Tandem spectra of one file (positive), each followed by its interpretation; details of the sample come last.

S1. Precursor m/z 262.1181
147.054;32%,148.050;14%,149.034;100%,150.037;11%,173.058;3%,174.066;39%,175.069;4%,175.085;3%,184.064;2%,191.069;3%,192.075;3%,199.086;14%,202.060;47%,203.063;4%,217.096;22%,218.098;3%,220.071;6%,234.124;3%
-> [M+H]+ of Imazapyr (C13H15N3O3); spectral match. CC(C)C1(C)N=C(c2ncccc2C(=O)O)NC1=O Regioisomers cannot be ruled out by MS2. Retention time: 3.1 min.
Assigned peaks: 147.054 C8H7N2O+ | 148.050 C7H6N3O+ | 149.034 C7H5N2O2+ | 174.066 C9H8N3O+ loss of C4H8O2 | 175.085 C10H11N2O+ loss of C3H5NO2 | 191.069 C11H11O3+ loss of C2H5N3 | 192.075 C9H10N3O2+ loss of C4H6O | 199.086 C12H11N2O+ loss of CH5NO2 | 202.060 C10H8N3O2+ loss of C3H8O | 217.096 C12H13N2O2+ loss of CH3NO | 220.071 C10H10N3O3+ loss of C3H6 | 234.124 C12H16N3O2+ loss of CO

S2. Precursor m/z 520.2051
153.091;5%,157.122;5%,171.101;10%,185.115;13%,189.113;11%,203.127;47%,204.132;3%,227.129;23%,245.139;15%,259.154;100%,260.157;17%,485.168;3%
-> Composition C19H38NO13S+; not identified further. Retention time: 3.8 min.
Assigned peaks: 153.091 C9H13O2+ | 157.122 C9H17O2+ | 171.101 C9H15O3+ | 203.127 C10H19O4+ | 227.129 C15H17NO+• | 245.139 C12H21O5+ | 259.154 C13H23O5+

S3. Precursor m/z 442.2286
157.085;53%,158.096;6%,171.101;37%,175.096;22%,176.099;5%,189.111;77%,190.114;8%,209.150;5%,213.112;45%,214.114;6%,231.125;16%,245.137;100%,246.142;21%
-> C18H36NO11+; most likely C18H32O11 as [M+NH4]+. No structure assigned. Retention time: 3.8 min.
Assigned peaks: 157.085 C8H13O3+ | 158.096 C11H12N+ | 171.101 C9H15O3+ | 175.096 C8H15O4+ | 189.111 C9H17O4+ | 213.112 C11H17O4+ | 231.125 C14H17NO2+• | 245.137 C12H21O5+

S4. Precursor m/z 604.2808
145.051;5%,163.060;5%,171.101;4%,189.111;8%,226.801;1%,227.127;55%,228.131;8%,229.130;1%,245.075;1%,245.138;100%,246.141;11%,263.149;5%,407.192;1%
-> C24H46NO16+; most likely C24H42O16 as [M+NH4]+. No structure assigned. Retention time: 3.0 min.
Assigned peaks: 163.060 C6H11O5+ | 171.101 C9H15O3+ | 189.111 C9H17O4+ | 227.127 C12H19O4+ | 245.138 C12H21O5+ | 263.149 C12H23O6+

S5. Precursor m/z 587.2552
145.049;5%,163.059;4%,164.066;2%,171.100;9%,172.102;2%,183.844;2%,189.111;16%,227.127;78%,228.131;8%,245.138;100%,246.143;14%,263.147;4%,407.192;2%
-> Composition C24H43O16+; not identified further. Another ion of the same compound would help confirm this. Retention time: 3.0 min.
Assigned peaks: 145.049 C6H9O4+ | 163.059 C6H11O5+ | 171.100 C9H15O3+ | 189.111 C9H17O4+ | 227.127 C12H19O4+ | 245.138 C12H21O5+

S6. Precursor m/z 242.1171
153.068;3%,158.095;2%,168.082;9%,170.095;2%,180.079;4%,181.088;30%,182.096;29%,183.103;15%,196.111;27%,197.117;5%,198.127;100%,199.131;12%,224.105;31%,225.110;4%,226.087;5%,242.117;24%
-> C15H16NO2+; most likely C15H15NO2 as [M+H]+. No structure assigned. Retention time: 2.9 min.
Assigned peaks: 181.088 C13H11N+• | 182.096 C13H12N+ loss of C2H4O2 | 183.103 C13H13N+• | 196.111 C14H14N+ loss of CH2O2 | 198.127 C14H16N+ loss of CO2 | 226.087 C14H12NO2+ loss of CH4 | 242.117 precursor

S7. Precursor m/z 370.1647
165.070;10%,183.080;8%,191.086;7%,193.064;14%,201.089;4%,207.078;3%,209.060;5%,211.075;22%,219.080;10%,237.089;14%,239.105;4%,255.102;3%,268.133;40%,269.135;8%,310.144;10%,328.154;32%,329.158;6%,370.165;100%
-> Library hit: Diacetylmorphine (Heroin); C21H23NO5; [M+H]+; CC(=O)Oc1ccc2c3c1OC1C(OC(C)=O)C=CC4C(C2)N(C)CCC341. Retention time: 3.6 min.
Assigned peaks: 165.070 C13H9+ | 183.080 C13H11O+ | 191.086 C15H11+ | 193.064 C14H9O+ | 209.060 C14H9O2+ | 211.075 C14H11O2+ | 219.080 C16H11O+ | 237.089 C16H13O2+ | 239.105 C16H15O2+ | 268.133 C17H18NO2+ | 310.144 C19H20NO3+ loss of C2H4O2 | 328.154 C19H22NO4+ loss of C2H2O | 370.165 precursor

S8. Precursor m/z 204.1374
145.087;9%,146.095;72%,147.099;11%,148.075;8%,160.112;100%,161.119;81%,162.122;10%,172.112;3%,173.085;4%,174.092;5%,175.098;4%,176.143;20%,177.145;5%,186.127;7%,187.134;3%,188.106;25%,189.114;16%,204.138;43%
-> C13H18NO+; most likely C13H17NO as [M+H]+. No structure assigned. Retention time: 3.3 min.
Assigned peaks: 146.095 C10H12N+ loss of C3H6O | 148.075 C9H10NO+ loss of C4H8 | 160.112 C11H14N+ loss of C2H4O | 161.119 C11H15N+• | 176.143 C12H18N+ loss of CO | 186.127 C13H16N+ loss of H2O | 188.106 C12H14NO+ loss of CH4 | 189.114 C12H15NO+• | 204.138 precursor

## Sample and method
Species: Synechococcus sp.
Instrument: maXis
Preparation in this study: Seawater DOM extracted on PPL cartridges, mixed with Synechococcus extract at set ratios, dried, redissolved in 200 uL 50% methanol; C18 UHPLC, water/acetonitrile 0.1% formic acid gradient, positive mode DDA on maXis.
Run details: extract: PPL solid phase extract in 50% methanol; method: positive mode, MS2, maXis; material: algae extract only (Synechococcus)
Data set: DOM LCMS Interlab Ring Trial - Lab 10
